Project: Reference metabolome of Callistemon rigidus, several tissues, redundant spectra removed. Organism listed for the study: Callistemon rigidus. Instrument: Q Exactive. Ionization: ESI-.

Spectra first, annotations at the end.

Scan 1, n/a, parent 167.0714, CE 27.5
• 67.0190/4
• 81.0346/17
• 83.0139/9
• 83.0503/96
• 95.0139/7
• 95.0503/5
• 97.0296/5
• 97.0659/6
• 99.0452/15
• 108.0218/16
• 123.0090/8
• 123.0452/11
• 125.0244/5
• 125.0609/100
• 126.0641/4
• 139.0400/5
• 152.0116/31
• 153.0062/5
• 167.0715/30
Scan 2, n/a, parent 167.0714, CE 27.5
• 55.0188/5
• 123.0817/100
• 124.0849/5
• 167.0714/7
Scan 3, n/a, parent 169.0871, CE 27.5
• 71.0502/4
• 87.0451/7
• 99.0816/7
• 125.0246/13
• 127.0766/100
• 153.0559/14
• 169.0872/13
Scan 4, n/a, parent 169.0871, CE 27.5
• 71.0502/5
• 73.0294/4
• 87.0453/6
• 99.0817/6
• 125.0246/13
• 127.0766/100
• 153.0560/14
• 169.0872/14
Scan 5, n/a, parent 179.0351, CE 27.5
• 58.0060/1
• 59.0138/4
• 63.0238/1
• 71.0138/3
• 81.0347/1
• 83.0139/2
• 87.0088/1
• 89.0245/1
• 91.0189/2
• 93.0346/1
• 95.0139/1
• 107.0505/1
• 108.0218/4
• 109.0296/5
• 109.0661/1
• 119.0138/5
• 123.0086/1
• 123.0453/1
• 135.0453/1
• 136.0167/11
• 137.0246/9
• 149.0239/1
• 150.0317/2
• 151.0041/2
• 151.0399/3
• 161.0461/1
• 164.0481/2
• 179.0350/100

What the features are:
1 (167.0714): The ion is C9H11O3-. Confidence 0.99.
Fragment ions: 167.0715 C9H11O3- precursor; 139.0400 C7H7O3-; 125.0609 C7H9O2-; 125.0244 C6H5O3-; 123.0452 C7H7O2-; 108.0218 C6H4O2-•; 99.0452 C5H7O2-; 97.0659 C6H9O-; 97.0296 C5H5O2-; 95.0503 C6H7O-; 95.0139 C5H3O2-; 83.0503 C5H7O-; 83.0139 C4H3O2-; 81.0346 C5H5O-; 67.0190 C4H3O-
2 (167.0714): The ion is C9H11O3-.
Fragment ions: 167.0714 C9H11O3- precursor; 123.0817 C8H11O-; 55.0188 C3H3O-
3 (169.0871): The ion is C9H13O3-. Confidence 1.00.
Fragment ions: 169.0872 C9H13O3- precursor; 153.0559 C8H9O3-; 127.0766 C7H11O2-; 125.0246 C6H5O3-; 99.0816 C6H11O-; 87.0451 C4H7O2-; 71.0502 C4H7O-
4 (169.0871): The ion is C9H13O3-. Confidence 1.00.
Fragment ions: 169.0872 C9H13O3- precursor; 153.0560 C8H9O3-; 127.0766 C7H11O2-; 125.0246 C6H5O3-; 99.0817 C6H11O-; 87.0453 C4H7O2-; 73.0294 C3H5O2-; 71.0502 C4H7O-
5 (179.0351): The ion is C9H7O4-. Confidence 1.00.
Fragment ions: 179.0350 C9H7O4- precursor; 151.0399 C8H7O3-; 150.0317 C8H6O3-•; 149.0239 C8H5O3-; 137.0246 C7H5O3-; 136.0167 C7H4O3-•; 135.0453 C8H7O2-; 123.0453 C7H7O2-; 109.0296 C6H5O2-; 108.0218 C6H4O2-•; 107.0505 C7H7O-; 95.0139 C5H3O2-; 93.0346 C6H5O-; 87.0088 C3H3O3-; 83.0139 C4H3O2-; 81.0347 C5H5O-; 71.0138 C3H3O2-; 63.0238 C5H3-; 59.0138 C2H3O2-
